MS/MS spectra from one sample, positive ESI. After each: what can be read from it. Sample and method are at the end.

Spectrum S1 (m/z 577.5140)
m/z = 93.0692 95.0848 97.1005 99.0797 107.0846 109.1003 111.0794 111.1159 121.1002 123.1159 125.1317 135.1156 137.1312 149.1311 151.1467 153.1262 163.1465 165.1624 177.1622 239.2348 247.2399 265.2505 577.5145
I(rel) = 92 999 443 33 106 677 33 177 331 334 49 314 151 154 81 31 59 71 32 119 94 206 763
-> Composition C37H69O4+; not identified further. (p = 1.00). tR 1671 s.
Assigned peaks: 93.0692: C7H9+; 95.0848: C7H11+; 97.1005: C7H13+; 107.0846: C8H11+; 109.1003: C8H13+; 111.1159: C8H15+; 121.1002: C9H13+; 123.1159: C9H15+; 125.1317: C9H17+; 135.1156: C10H15+; 137.1312: C10H17+; 149.1311: C11H17+; 151.1467: C11H19+; 163.1465: C12H19+; 165.1624: C12H21+; 239.2348: C16H31O+; 247.2399: C18H31+; 265.2505: C18H33O+; 577.5145: precursor

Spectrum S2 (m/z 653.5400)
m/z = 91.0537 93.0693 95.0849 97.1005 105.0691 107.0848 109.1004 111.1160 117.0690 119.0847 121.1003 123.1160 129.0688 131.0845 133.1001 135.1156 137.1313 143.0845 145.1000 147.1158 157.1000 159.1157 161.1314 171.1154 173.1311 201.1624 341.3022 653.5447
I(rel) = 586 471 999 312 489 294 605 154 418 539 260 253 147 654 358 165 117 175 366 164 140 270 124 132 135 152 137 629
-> Composition C43H73O4+; not identified further. (p = 0.98). tR 1708 s.
Assigned peaks: 91.0537: C7H7+; 93.0693: C7H9+; 95.0849: C7H11+; 97.1005: C7H13+; 105.0691: C8H9+; 107.0848: C8H11+; 109.1004: C8H13+; 111.1160: C8H15+; 117.0690: C9H9+; 119.0847: C9H11+; 121.1003: C9H13+; 123.1160: C9H15+; 129.0688: C10H9+; 131.0845: C10H11+; 133.1001: C10H13+; 135.1156: C10H15+; 137.1313: C10H17+; 143.0845: C11H11+; 145.1000: C11H13+; 147.1158: C11H15+; 157.1000: C12H13+; 159.1157: C12H15+; 161.1314: C12H17+; 171.1154: C13H15+; 173.1311: C13H17+; 201.1624: C15H21+; 341.3022: C21H41O3+; 653.5447: precursor

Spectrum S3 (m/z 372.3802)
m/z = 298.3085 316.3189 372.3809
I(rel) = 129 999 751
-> Composition C23H50NO2+; not identified further. (p = 0.99). tR 1714 s.
Assigned peaks: 298.3085: C19H40NO+ (loss of C4H10O); 316.3189: C19H42NO2+ (loss of C4H8); 372.3809: precursor

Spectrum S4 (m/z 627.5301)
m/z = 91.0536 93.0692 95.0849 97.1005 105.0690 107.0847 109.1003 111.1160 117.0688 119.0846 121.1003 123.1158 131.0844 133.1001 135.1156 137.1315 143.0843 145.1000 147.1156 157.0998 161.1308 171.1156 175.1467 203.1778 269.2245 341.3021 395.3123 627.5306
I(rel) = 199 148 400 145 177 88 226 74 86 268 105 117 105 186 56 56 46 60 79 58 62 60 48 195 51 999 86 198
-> Likely formula C41H72O5 ([M+H-H2O]+, ion C41H71O4+). (p = 0.95). tR 1732 s.
Assigned peaks: 91.0536: C7H7+; 93.0692: C7H9+; 95.0849: C7H11+; 97.1005: C7H13+; 105.0690: C8H9+; 107.0847: C8H11+; 109.1003: C8H13+; 111.1160: C8H15+; 117.0688: C9H9+; 119.0846: C9H11+; 121.1003: C9H13+; 123.1158: C9H15+; 131.0844: C10H11+; 133.1001: C10H13+; 135.1156: C10H15+; 137.1315: C10H17+; 143.0843: C11H11+; 145.1000: C11H13+; 147.1156: C11H15+; 157.0998: C12H13+; 161.1308: C12H17+; 171.1156: C13H15+; 175.1467: C13H19+; 203.1778: C15H23+; 269.2245: C20H29+; 341.3021: C21H41O3+; 395.3123: C24H43O4+; 627.5306: precursor

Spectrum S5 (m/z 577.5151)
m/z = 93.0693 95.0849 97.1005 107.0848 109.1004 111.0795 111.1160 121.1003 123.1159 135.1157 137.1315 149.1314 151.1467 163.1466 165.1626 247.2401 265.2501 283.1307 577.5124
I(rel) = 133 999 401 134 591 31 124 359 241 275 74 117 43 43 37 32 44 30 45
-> Composition C37H69O4+; not identified further. Class: Glycerolipids. (p = 1.00). tR 1733 s.
Assigned peaks: 93.0693: C7H9+; 95.0849: C7H11+; 97.1005: C7H13+; 107.0848: C8H11+; 109.1004: C8H13+; 111.1160: C8H15+; 121.1003: C9H13+; 123.1159: C9H15+; 135.1157: C10H15+; 137.1315: C10H17+; 149.1314: C11H17+; 151.1467: C11H19+; 163.1466: C12H19+; 265.2501: C18H33O+; 577.5124: precursor

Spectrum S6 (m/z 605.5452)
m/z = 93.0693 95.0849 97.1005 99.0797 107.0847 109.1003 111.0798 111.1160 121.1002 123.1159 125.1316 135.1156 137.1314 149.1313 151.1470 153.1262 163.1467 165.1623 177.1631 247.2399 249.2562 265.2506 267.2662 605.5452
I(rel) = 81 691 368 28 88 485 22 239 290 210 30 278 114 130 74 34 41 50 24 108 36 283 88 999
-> Likely formula C39H74O5 ([M+H-H2O]+, ion C39H73O4+). (p = 0.95). tR 1742 s.
Assigned peaks: 93.0693: C7H9+; 95.0849: C7H11+; 97.1005: C7H13+; 99.0797: C6H11O+; 107.0847: C8H11+; 109.1003: C8H13+; 111.1160: C8H15+; 121.1002: C9H13+; 123.1159: C9H15+; 125.1316: C9H17+; 135.1156: C10H15+; 137.1314: C10H17+; 149.1313: C11H17+; 151.1470: C11H19+; 153.1262: C10H17O+; 163.1467: C12H19+; 165.1623: C12H21+; 247.2399: C18H31+; 249.2562: C18H33+; 265.2506: C18H33O+; 267.2662: C18H35O+; 605.5452: precursor

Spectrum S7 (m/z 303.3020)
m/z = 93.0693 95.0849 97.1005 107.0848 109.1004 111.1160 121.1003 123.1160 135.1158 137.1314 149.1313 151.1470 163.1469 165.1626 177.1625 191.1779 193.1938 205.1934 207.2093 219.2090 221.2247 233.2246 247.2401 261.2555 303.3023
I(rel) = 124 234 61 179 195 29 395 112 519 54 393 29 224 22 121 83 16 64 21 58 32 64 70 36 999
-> Composition C22H39+; not identified further. (p = 1.00). tR 1743 s.
Ranked candidates for C22H38 [M+H]+: CCC=CCC=CCC=CCC=CCCCCCCCCC (in silico) 0.11; not listed 0.89
Assigned peaks: 93.0693: C7H9+; 95.0849: C7H11+; 97.1005: C7H13+; 107.0848: C8H11+; 109.1004: C8H13+; 111.1160: C8H15+; 121.1003: C9H13+; 123.1160: C9H15+; 135.1158: C10H15+; 137.1314: C10H17+; 149.1313: C11H17+; 151.1470: C11H19+; 163.1469: C12H19+; 165.1626: C12H21+; 177.1625: C13H21+; 191.1779: C14H23+; 205.1934: C15H25+ (loss of C7H14); 207.2093: C15H27+ (loss of C7H12); 219.2090: C16H27+ (loss of C6H12); 221.2247: C16H29+ (loss of C6H10); 233.2246: C17H29+ (loss of C5H10); 247.2401: C18H31+ (loss of C4H8); 261.2555: C19H33+ (loss of C3H6); 303.3023: precursor

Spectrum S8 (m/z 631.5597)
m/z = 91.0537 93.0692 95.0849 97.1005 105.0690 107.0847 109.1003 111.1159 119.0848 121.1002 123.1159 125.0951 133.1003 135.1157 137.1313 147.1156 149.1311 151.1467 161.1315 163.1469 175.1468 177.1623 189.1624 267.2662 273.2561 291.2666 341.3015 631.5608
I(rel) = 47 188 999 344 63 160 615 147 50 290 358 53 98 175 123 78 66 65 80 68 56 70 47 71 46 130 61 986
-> Tentative composition C41H75O4+. tR 1753 s.
Assigned peaks: 91.0537: C7H7+; 93.0692: C7H9+; 95.0849: C7H11+; 97.1005: C7H13+; 105.0690: C8H9+; 107.0847: C8H11+; 109.1003: C8H13+; 111.1159: C8H15+; 119.0848: C9H11+; 121.1002: C9H13+; 123.1159: C9H15+; 125.0951: C8H13O+; 133.1003: C10H13+; 135.1157: C10H15+; 137.1313: C10H17+; 147.1156: C11H15+; 149.1311: C11H17+; 151.1467: C11H19+; 161.1315: C12H17+; 163.1469: C12H19+; 175.1468: C13H19+; 177.1623: C13H21+; 189.1624: C14H21+; 267.2662: C18H35O+; 273.2561: C20H33+; 291.2666: C20H35O+; 341.3015: C21H41O3+; 631.5608: precursor

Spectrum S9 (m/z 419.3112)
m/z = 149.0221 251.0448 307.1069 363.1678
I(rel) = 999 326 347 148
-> Likely formula C26H42O4 ([M+H]+, ion C26H43O4+). (p = 0.94). tR 1767 s.
Ranked candidates for C26H42O4 [M+H]+: Diisononyl phthalate, CC(C)CCCCCCOC(=O)c1ccccc1C(=O)OCCCCCCC(C)C 0.30; Octyl decyl phthalate, CCCCCCCCCCOC(=O)c1ccccc1C(=O)OCCCCCCCC 0.04; not listed 0.66
Assigned peaks: 149.0221: C8H5O3+

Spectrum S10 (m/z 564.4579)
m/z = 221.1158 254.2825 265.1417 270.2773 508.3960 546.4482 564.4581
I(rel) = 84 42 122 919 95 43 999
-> Formula only (level 4): C34H61NO5, [M+H]+. tR 1779 s.
Assigned peaks: 221.1158: C13H17O3+; 254.2825: C17H36N+; 265.1417: C15H21O4+; 270.2773: C17H36NO+; 508.3960: C30H54NO5+ (loss of C4H8); 546.4482: C34H60NO4+ (loss of H2O); 564.4581: precursor

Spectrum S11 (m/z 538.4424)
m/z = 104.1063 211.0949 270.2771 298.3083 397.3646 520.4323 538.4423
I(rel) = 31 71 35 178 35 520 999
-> Tentative composition C32H60NO5+. (p = 0.81). tR 1786 s.
Assigned peaks: 104.1063: C5H14NO+; 211.0949: C11H15O4+; 270.2771: C17H36NO+; 298.3083: C19H40NO+; 397.3646: C25H49O3+; 520.4323: C32H58NO4+ (loss of H2O); 538.4423: precursor

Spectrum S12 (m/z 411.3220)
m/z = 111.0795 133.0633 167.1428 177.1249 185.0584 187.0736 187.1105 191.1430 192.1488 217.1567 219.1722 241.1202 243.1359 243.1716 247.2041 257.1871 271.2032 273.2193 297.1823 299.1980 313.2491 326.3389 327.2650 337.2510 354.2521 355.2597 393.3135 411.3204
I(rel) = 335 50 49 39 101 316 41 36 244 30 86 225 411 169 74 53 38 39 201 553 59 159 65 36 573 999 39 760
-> Likely formula C28H42O2 ([M+H]+, ion C28H43O2+). (p = 0.90). tR 1792 s.
Ranked candidates for C28H42O2 [M+H]+: 2,6-ditert-butyl-4-(3,5-ditert-butyl-4-hydroxyphenyl)phenol, CC(C)(C)c1cc(-c2cc(C(C)(C)C)c(O)c(C(C)(C)C)c2)cc(C(C)(C)C)c1O 0.23; CC(C)(C)C1=CC(C(C)(C)C)C=C(C2=CC(C(C)(C)C)C=C(C(C)(C)C)C2=O)C1=O 0.07; not listed 0.70
Assigned peaks: 111.0795: C7H11O+; 133.0633: C9H9O+; 167.1428: C11H19O+; 185.0584: C12H9O2+; 187.0736: C12H11O2+; 187.1105: C13H15O+; 192.1488: C13H20O+•; 219.1722: C15H23O+; 241.1202: C16H17O2+; 243.1359: C16H19O2+; 243.1716: C17H23O+; 247.2041: C17H27O+; 257.1871: C18H25O+; 297.1823: C20H25O2+; 299.1980: C20H27O2+; 313.2491: C22H33O+ (loss of C6H10O); 327.2650: C23H35O+ (loss of C5H8O); 354.2521: C24H34O2+•; 355.2597: C24H35O2+ (loss of C4H8); 411.3204: precursor

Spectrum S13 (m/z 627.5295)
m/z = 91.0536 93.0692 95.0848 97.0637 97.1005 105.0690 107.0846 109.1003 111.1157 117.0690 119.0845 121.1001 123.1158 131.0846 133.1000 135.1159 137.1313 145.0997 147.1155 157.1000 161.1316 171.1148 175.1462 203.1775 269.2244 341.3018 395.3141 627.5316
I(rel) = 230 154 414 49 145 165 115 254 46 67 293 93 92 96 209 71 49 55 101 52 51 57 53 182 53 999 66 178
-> Likely formula C41H72O5 ([M+H-H2O]+, ion C41H71O4+). Class: Glycerolipids. (p = 0.95). tR 1793 s.
Assigned peaks: 91.0536: C7H7+; 93.0692: C7H9+; 95.0848: C7H11+; 97.0637: C6H9O+; 97.1005: C7H13+; 105.0690: C8H9+; 107.0846: C8H11+; 109.1003: C8H13+; 111.1157: C8H15+; 117.0690: C9H9+; 119.0845: C9H11+; 121.1001: C9H13+; 123.1158: C9H15+; 131.0846: C10H11+; 133.1000: C10H13+; 135.1159: C10H15+; 137.1313: C10H17+; 145.0997: C11H13+; 147.1155: C11H15+; 157.1000: C12H13+; 161.1316: C12H17+; 171.1148: C13H15+; 175.1462: C13H19+; 203.1775: C15H23+; 269.2244: C20H29+; 341.3018: C21H41O3+; 395.3141: C24H43O4+; 627.5316: precursor

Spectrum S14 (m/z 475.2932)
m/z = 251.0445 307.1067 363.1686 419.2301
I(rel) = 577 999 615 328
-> Likely formula C28H43O4P ([M+H]+, ion C28H44O4P+). Class: Organic phosphoric acids and derivatives. (p = 0.99). tR 1795 s.
Ranked candidates for C28H43O4P [M+H]+: bis(2,4-ditert-butylphenyl) hydrogen phosphate, CC(C)(C)c1ccc(OP(=O)(O)Oc2ccc(C(C)(C)C)cc2C(C)(C)C)c(C(C)(C)C)c1 0.36; not listed 0.64
Assigned peaks: 251.0445: C12H12O4P+; 307.1067: C16H20O4P+; 363.1686: C20H28O4P+; 419.2301: C24H36O4P+ (loss of C4H8)

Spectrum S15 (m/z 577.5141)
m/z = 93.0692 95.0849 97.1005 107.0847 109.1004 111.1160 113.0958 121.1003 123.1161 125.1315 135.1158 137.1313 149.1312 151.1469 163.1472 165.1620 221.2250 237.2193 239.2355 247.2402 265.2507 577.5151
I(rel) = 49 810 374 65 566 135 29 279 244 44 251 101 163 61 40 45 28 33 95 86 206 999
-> Composition C37H69O4+; not identified further. (p = 1.00). tR 1795 s.
Assigned peaks: 93.0692: C7H9+; 95.0849: C7H11+; 97.1005: C7H13+; 107.0847: C8H11+; 109.1004: C8H13+; 111.1160: C8H15+; 121.1003: C9H13+; 123.1161: C9H15+; 125.1315: C9H17+; 135.1158: C10H15+; 137.1313: C10H17+; 149.1312: C11H17+; 151.1469: C11H19+; 163.1472: C12H19+; 165.1620: C12H21+; 237.2193: C16H29O+; 239.2355: C16H31O+; 247.2402: C18H31+; 265.2507: C18H33O+; 577.5151: precursor

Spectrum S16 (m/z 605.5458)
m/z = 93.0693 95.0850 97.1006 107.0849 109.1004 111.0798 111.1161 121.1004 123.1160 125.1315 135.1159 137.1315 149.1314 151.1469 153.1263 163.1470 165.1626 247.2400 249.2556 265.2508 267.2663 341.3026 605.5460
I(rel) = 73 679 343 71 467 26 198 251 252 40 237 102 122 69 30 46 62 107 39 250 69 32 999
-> Composition C39H73O4+; not identified further. (p = 1.00). tR 1803 s.
Assigned peaks: 93.0693: C7H9+; 95.0850: C7H11+; 97.1006: C7H13+; 107.0849: C8H11+; 109.1004: C8H13+; 111.1161: C8H15+; 121.1004: C9H13+; 123.1160: C9H15+; 125.1315: C9H17+; 135.1159: C10H15+; 137.1315: C10H17+; 149.1314: C11H17+; 151.1469: C11H19+; 153.1263: C10H17O+; 163.1470: C12H19+; 165.1626: C12H21+; 247.2400: C18H31+; 249.2556: C18H33+; 265.2508: C18H33O+; 267.2663: C18H35O+; 341.3026: C21H41O3+; 605.5460: precursor

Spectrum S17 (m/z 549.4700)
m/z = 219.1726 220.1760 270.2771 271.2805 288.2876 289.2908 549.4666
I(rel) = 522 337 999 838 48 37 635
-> Not annotated. tR 1805 s.

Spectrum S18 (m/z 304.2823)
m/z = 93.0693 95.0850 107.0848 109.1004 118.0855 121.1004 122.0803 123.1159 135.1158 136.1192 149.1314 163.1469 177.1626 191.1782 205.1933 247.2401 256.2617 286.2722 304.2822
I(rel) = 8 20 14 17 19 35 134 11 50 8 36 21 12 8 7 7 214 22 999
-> Tentative composition C17H38NO3+. (p = 0.84). tR 1824 s.
Assigned peaks: 95.0850: C7H11+; 107.0848: C8H11+; 109.1004: C8H13+; 118.0855: C5H12NO2+; 121.1004: C9H13+; 122.0803: C4H12NO3+; 123.1159: C9H15+; 135.1158: C10H15+; 149.1314: C11H17+; 163.1469: C12H19+; 256.2617: C16H34NO+ (loss of CH4O2); 286.2722: C17H36NO2+ (loss of H2O); 304.2822: precursor

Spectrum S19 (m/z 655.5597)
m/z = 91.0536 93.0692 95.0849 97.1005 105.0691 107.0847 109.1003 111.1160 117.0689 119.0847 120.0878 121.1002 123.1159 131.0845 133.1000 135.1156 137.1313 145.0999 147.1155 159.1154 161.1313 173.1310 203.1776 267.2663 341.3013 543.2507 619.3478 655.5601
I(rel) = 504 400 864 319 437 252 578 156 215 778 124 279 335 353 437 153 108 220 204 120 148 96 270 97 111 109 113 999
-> Likely formula C43H76O5 ([M+H-H2O]+, ion C43H75O4+). Class: Glycerolipids. (p = 0.97). tR 1836 s.
Assigned peaks: 91.0536: C7H7+; 93.0692: C7H9+; 95.0849: C7H11+; 97.1005: C7H13+; 105.0691: C8H9+; 107.0847: C8H11+; 109.1003: C8H13+; 111.1160: C8H15+; 117.0689: C9H9+; 119.0847: C9H11+; 121.1002: C9H13+; 123.1159: C9H15+; 131.0845: C10H11+; 133.1000: C10H13+; 135.1156: C10H15+; 137.1313: C10H17+; 145.0999: C11H13+; 147.1155: C11H15+; 159.1154: C12H15+; 161.1313: C12H17+; 173.1310: C13H17+; 203.1776: C15H23+; 267.2663: C18H35O+; 341.3013: C21H41O3+; 655.5601: precursor

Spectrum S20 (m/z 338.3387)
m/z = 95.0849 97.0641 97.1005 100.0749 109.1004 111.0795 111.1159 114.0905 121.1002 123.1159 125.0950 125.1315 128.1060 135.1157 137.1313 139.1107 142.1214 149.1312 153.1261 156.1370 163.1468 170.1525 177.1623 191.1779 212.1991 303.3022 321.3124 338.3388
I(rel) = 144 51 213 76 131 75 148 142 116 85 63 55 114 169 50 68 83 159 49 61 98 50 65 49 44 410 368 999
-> Likely formula C22H43NO ([M+H]+, ion C22H44NO+). (p = 0.97). tR 1850 s.
Assigned peaks: 95.0849: C7H11+; 97.0641: C6H9O+; 97.1005: C7H13+; 100.0749: C5H10NO+; 109.1004: C8H13+; 111.0795: C7H11O+; 111.1159: C8H15+; 114.0905: C6H12NO+; 121.1002: C9H13+; 123.1159: C9H15+; 125.0950: C8H13O+; 125.1315: C9H17+; 128.1060: C7H14NO+; 135.1157: C10H15+; 137.1313: C10H17+; 139.1107: C9H15O+; 142.1214: C8H16NO+; 149.1312: C11H17+; 153.1261: C10H17O+; 156.1370: C9H18NO+; 163.1468: C12H19+; 170.1525: C10H20NO+; 177.1623: C13H21+; 212.1991: C13H26NO+; 303.3022: C22H39+ (loss of H2O + NH3); 321.3124: C22H41O+ (loss of NH3); 338.3388: precursor

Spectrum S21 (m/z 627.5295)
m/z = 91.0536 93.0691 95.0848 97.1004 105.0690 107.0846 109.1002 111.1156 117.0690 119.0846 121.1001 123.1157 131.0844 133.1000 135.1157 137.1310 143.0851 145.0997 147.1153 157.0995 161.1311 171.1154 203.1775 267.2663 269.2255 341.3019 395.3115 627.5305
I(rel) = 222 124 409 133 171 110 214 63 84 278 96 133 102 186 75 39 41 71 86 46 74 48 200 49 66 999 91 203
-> Likely formula C41H72O5 ([M+H-H2O]+, ion C41H71O4+). (p = 0.95). tR 1855 s.
Assigned peaks: 91.0536: C7H7+; 93.0691: C7H9+; 95.0848: C7H11+; 97.1004: C7H13+; 105.0690: C8H9+; 107.0846: C8H11+; 109.1002: C8H13+; 111.1156: C8H15+; 117.0690: C9H9+; 119.0846: C9H11+; 121.1001: C9H13+; 123.1157: C9H15+; 131.0844: C10H11+; 133.1000: C10H13+; 135.1157: C10H15+; 143.0851: C11H11+; 145.0997: C11H13+; 147.1153: C11H15+; 157.0995: C12H13+; 161.1311: C12H17+; 171.1154: C13H15+; 203.1775: C15H23+; 267.2663: C18H35O+; 269.2255: C20H29+; 341.3019: C21H41O3+; 395.3115: C24H43O4+; 627.5305: precursor

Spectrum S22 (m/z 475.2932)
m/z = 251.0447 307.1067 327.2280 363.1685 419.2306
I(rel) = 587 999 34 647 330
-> Likely formula C28H43O4P ([M+H]+, ion C28H44O4P+). (p = 0.99). tR 1857 s.
Ranked candidates for C28H43O4P [M+H]+: bis(2,4-ditert-butylphenyl) hydrogen phosphate, CC(C)(C)c1ccc(OP(=O)(O)Oc2ccc(C(C)(C)C)cc2C(C)(C)C)c(C(C)(C)C)c1 0.36; not listed 0.64
Assigned peaks: 251.0447: C12H12O4P+; 307.1067: C16H20O4P+; 363.1685: C20H28O4P+; 419.2306: C24H36O4P+ (loss of C4H8)

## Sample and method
Source: Homo sapiens
Acquired on: LTQ Orbitrap Velos
Study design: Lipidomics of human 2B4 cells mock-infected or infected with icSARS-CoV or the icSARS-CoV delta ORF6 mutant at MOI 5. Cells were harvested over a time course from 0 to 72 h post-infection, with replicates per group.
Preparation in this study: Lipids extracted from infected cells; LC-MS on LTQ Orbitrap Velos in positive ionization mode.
This injection: method: lipidomics, positive ionization, LTQ Orbitrap Velos; strain: 2B4; time: 12 h post-infection; dose: MOI 5; treatment: icSARS-CoV delta ORF6 mutant infection; material: cells
Project: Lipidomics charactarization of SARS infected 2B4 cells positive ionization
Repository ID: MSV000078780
